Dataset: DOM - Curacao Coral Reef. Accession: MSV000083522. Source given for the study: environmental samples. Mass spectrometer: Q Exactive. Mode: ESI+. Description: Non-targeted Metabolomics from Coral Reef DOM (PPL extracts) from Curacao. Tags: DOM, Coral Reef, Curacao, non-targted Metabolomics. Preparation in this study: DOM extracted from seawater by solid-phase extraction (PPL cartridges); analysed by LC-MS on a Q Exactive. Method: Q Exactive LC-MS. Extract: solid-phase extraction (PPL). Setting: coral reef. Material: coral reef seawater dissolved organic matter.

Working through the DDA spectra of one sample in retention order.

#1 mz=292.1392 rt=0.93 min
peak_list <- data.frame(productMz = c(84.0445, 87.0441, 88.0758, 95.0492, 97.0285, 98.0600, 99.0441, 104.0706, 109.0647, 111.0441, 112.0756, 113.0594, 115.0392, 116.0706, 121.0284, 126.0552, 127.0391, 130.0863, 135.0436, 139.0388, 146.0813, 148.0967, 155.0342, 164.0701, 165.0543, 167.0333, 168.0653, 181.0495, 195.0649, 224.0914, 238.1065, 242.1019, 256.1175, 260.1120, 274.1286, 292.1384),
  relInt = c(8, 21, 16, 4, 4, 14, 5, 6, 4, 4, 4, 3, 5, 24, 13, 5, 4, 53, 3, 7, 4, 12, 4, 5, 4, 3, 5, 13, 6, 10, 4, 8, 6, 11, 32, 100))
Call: Composition C12H22NO7+; not identified further. Confidence 0.99.
Peak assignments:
  84.0445: C4H6NO+
  87.0441: C4H7O2+
  88.0758: C4H10NO+
  95.0492: C6H7O+
  97.0285: C5H5O2+
  98.0600: C5H8NO+
  99.0441: C5H7O2+
  104.0706: C4H10NO2+
  109.0647: C7H9O+
  111.0441: C6H7O2+
  112.0756: C6H10NO+
  113.0594: C6H9O2+
  115.0392: C5H7O3+
  116.0706: C5H10NO2+
  121.0284: C7H5O2+
  126.0552: C6H8NO2+
  127.0391: C6H7O3+
  130.0863: C6H12NO2+
  135.0436: C8H7O2+
  139.0388: C7H7O3+
  146.0813: C6H12NO3+
  148.0967: C6H14NO3+
  155.0342: C7H7O4+
  164.0701: C9H10NO2+
  165.0543: C9H9O3+
  181.0495: C9H9O4+
  195.0649: C10H11O4+
  224.0914: C11H14NO4+
  238.1065: C12H16NO4+
  242.1019: C11H16NO5+
  256.1175: C12H18NO5+
  260.1120: C11H18NO6+
  274.1286: C12H20NO6+
  292.1384: C12H22NO7+ (precursor)

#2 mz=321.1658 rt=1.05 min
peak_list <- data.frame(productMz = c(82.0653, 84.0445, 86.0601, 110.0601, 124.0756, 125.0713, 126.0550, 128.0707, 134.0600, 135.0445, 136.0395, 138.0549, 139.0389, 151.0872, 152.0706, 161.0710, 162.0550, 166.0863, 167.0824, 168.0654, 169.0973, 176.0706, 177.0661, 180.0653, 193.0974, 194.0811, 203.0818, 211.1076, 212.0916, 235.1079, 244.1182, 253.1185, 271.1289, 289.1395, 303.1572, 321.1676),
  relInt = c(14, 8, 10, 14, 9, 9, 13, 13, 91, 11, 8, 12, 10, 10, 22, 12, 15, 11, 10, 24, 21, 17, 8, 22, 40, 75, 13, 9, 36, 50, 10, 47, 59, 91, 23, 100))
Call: Not annotated.

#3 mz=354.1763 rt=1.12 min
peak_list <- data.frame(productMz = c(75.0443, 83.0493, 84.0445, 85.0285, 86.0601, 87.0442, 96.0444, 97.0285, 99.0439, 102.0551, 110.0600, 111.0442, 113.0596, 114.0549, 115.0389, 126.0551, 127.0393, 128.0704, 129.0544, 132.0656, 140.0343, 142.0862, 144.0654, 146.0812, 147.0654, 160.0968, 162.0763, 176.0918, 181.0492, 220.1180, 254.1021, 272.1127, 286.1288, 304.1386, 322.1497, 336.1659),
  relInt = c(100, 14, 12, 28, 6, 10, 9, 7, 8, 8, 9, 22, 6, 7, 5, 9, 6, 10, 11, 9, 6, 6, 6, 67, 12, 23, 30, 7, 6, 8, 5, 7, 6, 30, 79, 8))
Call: Unassigned.

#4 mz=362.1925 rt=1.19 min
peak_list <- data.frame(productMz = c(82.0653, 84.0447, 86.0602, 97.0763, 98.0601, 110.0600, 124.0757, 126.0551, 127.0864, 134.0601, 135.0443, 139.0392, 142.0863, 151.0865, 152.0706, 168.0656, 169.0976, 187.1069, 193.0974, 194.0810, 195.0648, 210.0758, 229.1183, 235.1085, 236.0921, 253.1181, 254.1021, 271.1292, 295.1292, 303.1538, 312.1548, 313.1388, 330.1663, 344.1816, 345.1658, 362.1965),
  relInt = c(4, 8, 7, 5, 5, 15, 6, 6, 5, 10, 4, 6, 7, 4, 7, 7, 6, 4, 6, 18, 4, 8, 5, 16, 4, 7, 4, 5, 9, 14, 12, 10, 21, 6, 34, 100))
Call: No annotation.

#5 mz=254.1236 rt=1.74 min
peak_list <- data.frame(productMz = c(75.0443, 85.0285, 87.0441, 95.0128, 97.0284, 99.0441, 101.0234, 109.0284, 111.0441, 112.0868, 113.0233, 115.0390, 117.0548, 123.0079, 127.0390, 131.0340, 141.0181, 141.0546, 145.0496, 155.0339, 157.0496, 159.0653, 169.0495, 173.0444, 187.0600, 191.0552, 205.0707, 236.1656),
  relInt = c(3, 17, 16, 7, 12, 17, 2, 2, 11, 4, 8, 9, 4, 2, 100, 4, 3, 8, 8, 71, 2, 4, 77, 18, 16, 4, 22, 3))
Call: Ion C9H20NO7+, likely [M+NH4]+ of C9H16O7; structure open. Confidence 0.99.
Peak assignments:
  85.0285: C4H5O2+
  87.0441: C4H7O2+
  95.0128: C5H3O2+
  97.0284: C5H5O2+
  99.0441: C5H7O2+
  111.0441: C6H7O2+
  113.0233: C5H5O3+
  115.0390: C5H7O3+
  117.0548: C5H9O3+
  127.0390: C6H7O3+
  131.0340: C5H7O4+
  141.0546: C7H9O3+
  145.0496: C6H9O4+
  155.0339: C7H7O4+
  169.0495: C8H9O4+
  173.0444: C7H9O5+
  187.0600: C8H11O5+
  205.0707: C8H13O6+

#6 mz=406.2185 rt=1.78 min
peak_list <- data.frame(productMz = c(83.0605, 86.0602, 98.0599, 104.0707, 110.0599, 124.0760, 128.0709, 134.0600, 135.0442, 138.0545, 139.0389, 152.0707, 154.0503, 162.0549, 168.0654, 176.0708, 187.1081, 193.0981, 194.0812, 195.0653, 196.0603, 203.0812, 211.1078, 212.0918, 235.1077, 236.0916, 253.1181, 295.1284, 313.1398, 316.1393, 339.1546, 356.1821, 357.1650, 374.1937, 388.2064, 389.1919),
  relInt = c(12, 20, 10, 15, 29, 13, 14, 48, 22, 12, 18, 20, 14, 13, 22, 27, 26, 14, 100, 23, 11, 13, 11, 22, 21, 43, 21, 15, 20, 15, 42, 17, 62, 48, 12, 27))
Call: Not annotated.

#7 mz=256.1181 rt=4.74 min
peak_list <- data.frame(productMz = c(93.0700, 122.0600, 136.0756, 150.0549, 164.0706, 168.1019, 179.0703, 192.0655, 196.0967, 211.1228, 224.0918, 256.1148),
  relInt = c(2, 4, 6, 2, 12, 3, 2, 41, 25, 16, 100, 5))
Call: Composition C12H18NO5+; not identified further. Confidence 1.00.
Peak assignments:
  136.0756: C8H10NO+
  164.0706: C9H10NO2+
  192.0655: C10H10NO3+
  196.0967: C10H14NO3+
  224.0918: C11H14NO4+

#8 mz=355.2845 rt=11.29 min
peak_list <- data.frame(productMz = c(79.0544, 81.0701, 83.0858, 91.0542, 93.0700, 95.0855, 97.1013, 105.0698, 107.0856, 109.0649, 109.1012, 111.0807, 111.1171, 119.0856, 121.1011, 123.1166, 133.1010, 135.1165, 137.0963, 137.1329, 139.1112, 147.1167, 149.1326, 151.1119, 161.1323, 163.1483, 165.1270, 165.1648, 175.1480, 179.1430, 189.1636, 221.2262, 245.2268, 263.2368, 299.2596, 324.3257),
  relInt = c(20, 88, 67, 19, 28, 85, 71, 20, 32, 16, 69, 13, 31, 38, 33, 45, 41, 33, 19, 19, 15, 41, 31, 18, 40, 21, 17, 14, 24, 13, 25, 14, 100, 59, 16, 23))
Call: Composition C21H39O4+; not identified further. Confidence 1.00.
Peak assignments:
  79.0544: C6H7+
  81.0701: C6H9+
  83.0858: C6H11+
  91.0542: C7H7+
  93.0700: C7H9+
  95.0855: C7H11+
  97.1013: C7H13+
  105.0698: C8H9+
  107.0856: C8H11+
  109.0649: C7H9O+
  109.1012: C8H13+
  111.0807: C7H11O+
  111.1171: C8H15+
  119.0856: C9H11+
  121.1011: C9H13+
  123.1166: C9H15+
  133.1010: C10H13+
  135.1165: C10H15+
  137.0963: C9H13O+
  137.1329: C10H17+
  139.1112: C9H15O+
  147.1167: C11H15+
  149.1326: C11H17+
  151.1119: C10H15O+
  161.1323: C12H17+
  163.1483: C12H19+
  165.1270: C11H17O+
  175.1480: C13H19+
  179.1430: C12H19O+
  189.1636: C14H21+
  221.2262: C16H29+
  245.2268: C18H29+
  263.2368: C18H31O+

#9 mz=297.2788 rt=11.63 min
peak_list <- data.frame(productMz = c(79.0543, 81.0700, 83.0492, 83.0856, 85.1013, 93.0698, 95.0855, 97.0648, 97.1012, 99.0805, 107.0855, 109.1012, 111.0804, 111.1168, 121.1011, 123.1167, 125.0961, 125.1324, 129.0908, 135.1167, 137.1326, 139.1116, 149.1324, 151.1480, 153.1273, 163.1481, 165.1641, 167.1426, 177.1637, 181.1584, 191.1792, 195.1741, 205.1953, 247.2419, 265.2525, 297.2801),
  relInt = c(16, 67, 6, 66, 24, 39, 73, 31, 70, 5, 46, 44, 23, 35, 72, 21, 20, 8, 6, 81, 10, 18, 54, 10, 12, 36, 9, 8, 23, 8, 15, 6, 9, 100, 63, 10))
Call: Composition C19H37O2+; not identified further. Class: Fatty Acyls. Confidence 1.00.
Peak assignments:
  79.0543: C6H7+
  81.0700: C6H9+
  83.0492: C5H7O+
  83.0856: C6H11+
  85.1013: C6H13+
  93.0698: C7H9+
  95.0855: C7H11+
  97.0648: C6H9O+
  97.1012: C7H13+
  99.0805: C6H11O+
  107.0855: C8H11+
  109.1012: C8H13+
  111.0804: C7H11O+
  111.1168: C8H15+
  121.1011: C9H13+
  123.1167: C9H15+
  125.0961: C8H13O+
  125.1324: C9H17+
  129.0908: C7H13O2+
  135.1167: C10H15+
  137.1326: C10H17+
  139.1116: C9H15O+
  149.1324: C11H17+
  151.1480: C11H19+
  153.1273: C10H17O+
  163.1481: C12H19+
  165.1641: C12H21+
  167.1426: C11H19O+
  181.1584: C12H21O+
  195.1741: C13H23O+
  247.2419: C18H31+
  265.2525: C18H33O+
  297.2801: C19H37O2+ (precursor)

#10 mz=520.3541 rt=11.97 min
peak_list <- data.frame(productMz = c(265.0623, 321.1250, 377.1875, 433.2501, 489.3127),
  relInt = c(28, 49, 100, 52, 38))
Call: Unknown.
